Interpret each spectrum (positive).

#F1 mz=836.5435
79.0567:14 86.0980:18 93.0711:12 142.9520:12[C4O4P+] 143.0923:13 169.0943:12 184.0745:100 335.1170:13[C20H17NO4+•] 377.2550:12[C19H37O7+] 651.5345:34 651.5762:22 652.5360:33 653.0613:14 832.6553:12
[M+H]+ of PS 40:6, C46H78NO10P (rule-based lipid annotation). Sum composition; the individual chains are not resolved. It comes off at 478 s.

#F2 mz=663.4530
184.8965:4 383.1381:8 439.2036:33[C26H32O4P+] 440.2124:6 495.2643:100[C30H40O4P+] 495.3562:5 496.2675:34 497.2752:4 551.3256:68[C34H48O4P+] 552.3297:34 553.3372:5 607.3911:36[C38H56O4P+ loss of C4H8] 608.3915:17 663.4512:12[C42H64O4P+ precursor]
Level 2: Tris(2,4-di-tert-butylphenyl)phosphate | C42H63O4P | [M+H]+ | CC(C)(C)c1ccc(OP(=O)(Oc2ccc(C(C)(C)C)cc2C(C)(C)C)Oc2ccc(C(C)(C)C)cc2C(C)(C)C)c(C(C)(C)C)c1. Belongs to Organic acids and derivatives > Organic phosphoric acids and derivatives. It comes off at 627 s.

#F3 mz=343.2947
77.9682:8 91.0532:10[C7H7+] 108.0899:9 109.0999:16 133.0961:11 140.0695:8 150.9758:10 157.1013:11[C12H13+] 220.0414:9 240.2309:100[C15H30NO+] 241.2389:23 254.0965:8 273.1453:9 283.1335:9
The ion is C19H39N2O3+. Likely class: Carboxylic acids and derivatives. (p = 0.99). It comes off at 328 s.

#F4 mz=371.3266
83.1014:6 123.1229:7 136.9952:7 211.2024:13 239.0315:5 245.7252:6 248.0521:5 256.0139:5 260.7588:9 268.2633:100[C17H34NO+] 269.2661:13 270.2698:6 286.1718:6 315.2214:5
The ion is C21H43N2O3+. (p = 0.95). It comes off at 366 s.

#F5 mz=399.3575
59.0120:7[C2H3O2+] 95.0548:8 109.1043:9 111.1283:9 133.0961:7[C5H13N2O2+] 163.1125:6[C11H15O+] 198.0651:7 285.2548:7[C16H33N2O2+] 296.2957:100[C19H38NO+] 297.2989:26 298.2975:9 313.1921:7 379.3141:7 380.3113:12
Ion C23H47N2O3+, likely [M+H]+ of C23H46N2O3; structure open. Likely class: Carboxylic acids and derivatives. (p = 0.93). It comes off at 405 s.
Structure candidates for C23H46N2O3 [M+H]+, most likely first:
pendecamaine, CCCCCCCCCCCCCCCC(=O)NCCC[N+](C)(C)CC(=O)[O-] (49%)
something else (51%)

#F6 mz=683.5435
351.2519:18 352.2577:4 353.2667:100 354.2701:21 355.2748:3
The ion is C38H76NaO8+. (p = 0.92). It comes off at 510 s.

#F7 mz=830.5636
112.9060:8 184.0749:100[C12H10NO+] 185.0764:11 224.1562:7 265.9849:8 305.9785:9 366.8718:7 467.2711:7[C29H40O3P+] 508.3043:8 647.4920:12 651.5328:7 769.4658:8 828.5449:11 830.5693:14[C48H81NO8P+ precursor]
Fragments are those of a phosphatidylcholine. Mass fits PC 40:8, C48H80NO8P, as [M+H]+. Only the total of carbons and double bonds is known. It comes off at 540 s.

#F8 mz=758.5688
86.0980:14 117.0967:11 143.1066:12[C8H15O2+] 146.9944:12 184.0731:100[C5H15NO4P+] 263.2011:11[C17H27O2+] 281.1103:11 331.2021:14[C17H32O4P+] 355.2088:12 366.2592:12 420.9573:12 637.3132:11 702.3854:12 758.5712:31[C42H81NO8P+ precursor]
PC 34:2, C42H80NO8P, [M+H]+; phosphatidylcholine by its class-specific fragments. Only the total of carbons and double bonds is known. It comes off at 674 s.

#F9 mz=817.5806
251.2023:4 262.8785:3 337.2516:5[C24H33O+] 355.2627:85[C24H35O2+] 356.2660:22 357.2645:4 373.2737:100[C24H37O3+] 374.2752:29 391.2866:6[C24H39O4+] 392.3087:3 455.3147:4 485.7486:4 661.2395:4 781.5679:3
The ion is C48H81O10+. Likely class: Steroids and steroid derivatives. (p = 1.00). It comes off at 331 s.
Structure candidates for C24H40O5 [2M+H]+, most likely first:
cholic acid, CC(CCC(=O)O)C1CCC2C3C(O)CC4CC(O)CCC4(C)C3CC(O)C12C (30%)
something else (70%)

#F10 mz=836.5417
184.0770:18 185.0791:9 190.0786:9 208.0018:10 226.1720:9 357.6923:10 385.2695:24[C18H42O6P+] 651.5339:100 652.5339:57 653.5355:24 667.5322:11 668.5215:10 721.4789:11[C41H70O8P+] 780.7106:9
Level 3: PS 40:6 | C46H78NO10P | [M+H]+. Only the total of carbons and double bonds is known. It comes off at 622 s.

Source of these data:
Organism: Mus musculus
Acquired on: maXis
Preparation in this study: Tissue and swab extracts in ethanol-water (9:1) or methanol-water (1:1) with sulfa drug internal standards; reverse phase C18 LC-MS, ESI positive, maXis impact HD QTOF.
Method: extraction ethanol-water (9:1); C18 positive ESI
Genotype: specific pathogen free
Health: healthy
Extract: ethanol-water (9:1)
Sex: female
Dataset: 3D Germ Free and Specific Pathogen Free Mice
